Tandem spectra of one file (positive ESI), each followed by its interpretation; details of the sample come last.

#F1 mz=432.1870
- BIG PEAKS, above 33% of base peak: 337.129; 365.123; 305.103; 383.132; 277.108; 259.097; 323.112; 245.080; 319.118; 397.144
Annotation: C19H30NO10+; most likely C19H26O10 as [M+NH4]+. No structure assigned. Estimated probability 0.93. Observed at 6.5 min.
Peaks: 365.123 C18H21O8+ (CH9NO2 lost); 337.129 C17H21O7+ (C2H9NO3 lost); 323.112 C16H19O7+; 319.118 C17H19O6+; 305.103 C16H17O6+

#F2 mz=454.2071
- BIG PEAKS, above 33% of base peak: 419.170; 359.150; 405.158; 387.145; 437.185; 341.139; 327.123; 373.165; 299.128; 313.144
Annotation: C22H32NO9+; most likely C22H28O9 as [M+NH4]+. No structure assigned. Estimated probability 0.98. Observed at 6.5 min.
Peaks: 419.170 C22H27O8+ (H2O + NH3 lost); 387.145 C21H23O7+ (CH9NO2 lost); 373.165 C21H25O6+ (CH7NO3 lost); 359.150 C20H23O6+ (C2H9NO3 lost); 341.139 C20H21O5+; 327.123 C19H19O5+; 313.144 C19H21O4+

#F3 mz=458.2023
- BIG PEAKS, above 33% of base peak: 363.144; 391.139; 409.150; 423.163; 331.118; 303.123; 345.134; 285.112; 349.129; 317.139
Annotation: C21H32NO10+; most likely C21H28O10 as [M+NH4]+. No structure assigned. Estimated probability 0.98. Observed at 6.5 min.
Peaks: 409.150 C20H25O9+ (CH7NO lost); 363.144 C19H23O7+ (C2H9NO3 lost); 349.129 C18H21O7+; 345.134 C19H21O6+; 331.118 C18H19O6+; 317.139 C18H21O5+

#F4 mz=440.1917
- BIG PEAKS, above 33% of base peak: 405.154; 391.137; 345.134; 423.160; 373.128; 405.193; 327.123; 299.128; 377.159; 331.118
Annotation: The ion is C21H30NO9+. Estimated probability 0.99. Observed at 6.5 min.
Peaks: 405.154 C21H25O8+ (H2O + NH3 lost); 373.128 C20H21O7+ (CH9NO2 lost); 345.134 C19H21O6+ (C2H9NO3 lost); 331.118 C18H19O6+; 327.123 C19H19O5+; 299.128 C18H19O4+

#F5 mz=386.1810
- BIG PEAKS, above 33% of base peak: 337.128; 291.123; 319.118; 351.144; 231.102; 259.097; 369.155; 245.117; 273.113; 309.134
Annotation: C18H28NO8+; most likely C18H24O8 as [M+NH4]+. No structure assigned. Estimated probability 0.98. Observed at 6.5 min.
Peaks: 369.155 C18H25O8+ (NH3 lost); 351.144 C18H23O7+ (H2O + NH3 lost); 337.128 C17H21O7+ (CH7NO lost); 319.118 C17H19O6+ (CH9NO2 lost); 309.134 C16H21O6+ (C2H7NO2 lost); 291.123 C16H19O5+ (C2H9NO3 lost); 273.113 C16H17O4+; 259.097 C15H15O4+; 245.117 C15H17O3+

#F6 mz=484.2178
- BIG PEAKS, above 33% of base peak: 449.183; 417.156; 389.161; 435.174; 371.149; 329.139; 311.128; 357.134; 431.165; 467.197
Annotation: C23H34NO10+; most likely C23H30O10 as [M+NH4]+. No structure assigned. Estimated probability 0.95. Observed at 6.5 min.
Peaks: 449.183 C23H29O9+ (H2O + NH3 lost); 417.156 C22H25O8+ (CH9NO2 lost); 389.161 C21H25O7+ (C2H9NO3 lost); 371.149 C21H23O6+; 357.134 C20H21O6+

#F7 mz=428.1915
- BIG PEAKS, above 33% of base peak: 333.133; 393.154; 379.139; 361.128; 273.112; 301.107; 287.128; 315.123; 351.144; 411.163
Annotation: C20H30NO9+; most likely C20H26O9 as [M+NH4]+. No structure assigned. Estimated probability 0.99. Observed at 6.5 min.
Peaks: 379.139 C19H23O8+ (CH7NO lost); 351.144 C18H23O7+ (C2H7NO2 lost); 333.133 C18H21O6+ (C2H9NO3 lost); 315.123 C18H19O5+; 301.107 C17H17O5+; 287.128 C17H19O4+

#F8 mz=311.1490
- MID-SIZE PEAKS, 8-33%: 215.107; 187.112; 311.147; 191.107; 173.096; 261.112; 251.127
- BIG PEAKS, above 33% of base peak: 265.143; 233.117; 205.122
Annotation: C16H23O6+; most likely C16H22O6 as [M+H]+. No structure assigned. Estimated probability 0.97. Observed at 6.5 min.
Peaks: 311.147 precursor; 265.143 C15H21O4+ (CH2O2 lost); 261.112 C15H17O4+ (CH6O2 lost); 233.117 C14H17O3+ (C2H6O3 lost); 215.107 C14H15O2+ (C2H8O4 lost); 205.122 C13H17O2+; 191.107 C12H15O2+; 187.112 C13H15O+; 173.096 C12H13O+

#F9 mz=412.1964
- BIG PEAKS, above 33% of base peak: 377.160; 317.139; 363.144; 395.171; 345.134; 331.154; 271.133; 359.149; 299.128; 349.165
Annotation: C20H30NO8+; most likely C20H26O8 as [M+NH4]+. No structure assigned. Estimated probability 0.97. Observed at 6.5 min.
Peaks: 395.171 C20H27O8+ (NH3 lost); 377.160 C20H25O7+ (H2O + NH3 lost); 363.144 C19H23O7+ (CH7NO lost); 359.149 C20H23O6+ (2 H2O + NH3 lost); 349.165 C19H25O6+ (CH5NO2 lost); 345.134 C19H21O6+ (CH9NO2 lost); 331.154 C19H23O5+ (CH7NO3 lost); 317.139 C18H21O5+ (C2H9NO3 lost); 299.128 C18H19O4+; 271.133 C17H19O3+

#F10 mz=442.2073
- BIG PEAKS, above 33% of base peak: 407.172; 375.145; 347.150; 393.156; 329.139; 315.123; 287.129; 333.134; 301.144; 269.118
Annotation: C21H32NO9+; most likely C21H28O9 as [M+NH4]+. No structure assigned. Estimated probability 0.99. Observed at 6.6 min.
Peaks: 407.172 C21H27O8+ (H2O + NH3 lost); 393.156 C20H25O8+ (CH7NO lost); 375.145 C20H23O7+ (CH9NO2 lost); 347.150 C19H23O6+ (C2H9NO3 lost); 333.134 C18H21O6+; 329.139 C19H21O5+; 315.123 C18H19O5+; 301.144 C18H21O4+

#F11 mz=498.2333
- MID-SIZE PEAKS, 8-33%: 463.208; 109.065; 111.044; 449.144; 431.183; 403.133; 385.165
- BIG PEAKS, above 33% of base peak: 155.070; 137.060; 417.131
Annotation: C24H36NO10+; most likely C24H32O10 as [M+NH4]+. No structure assigned. Estimated probability 0.94. Observed at 6.6 min.
Peaks: 385.165 C22H25O6+; 155.070 C8H11O3+; 137.060 C8H9O2+; 111.044 C6H7O2+; 109.065 C7H9O+

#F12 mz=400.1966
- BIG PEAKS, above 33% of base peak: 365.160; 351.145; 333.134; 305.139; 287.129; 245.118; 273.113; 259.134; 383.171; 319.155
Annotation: C19H30NO8+; most likely C19H26O8 as [M+NH4]+. No structure assigned. Estimated probability 0.99. Observed at 6.6 min.
Peaks: 383.171 C19H27O8+ (NH3 lost); 365.160 C19H25O7+ (H2O + NH3 lost); 351.145 C18H23O7+ (CH7NO lost); 333.134 C18H21O6+ (CH9NO2 lost); 319.155 C18H23O5+ (CH7NO3 lost); 305.139 C17H21O5+ (C2H9NO3 lost); 287.129 C17H19O4+; 273.113 C16H17O4+; 259.134 C16H19O3+

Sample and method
Source given for the study: environmental samples
Instrument: Q Exactive
Study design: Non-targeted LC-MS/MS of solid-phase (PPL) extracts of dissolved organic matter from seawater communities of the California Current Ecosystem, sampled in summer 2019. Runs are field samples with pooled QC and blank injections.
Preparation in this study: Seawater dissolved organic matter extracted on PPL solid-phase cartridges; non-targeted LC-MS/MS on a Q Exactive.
Extract: PPL solid-phase extraction
Setting: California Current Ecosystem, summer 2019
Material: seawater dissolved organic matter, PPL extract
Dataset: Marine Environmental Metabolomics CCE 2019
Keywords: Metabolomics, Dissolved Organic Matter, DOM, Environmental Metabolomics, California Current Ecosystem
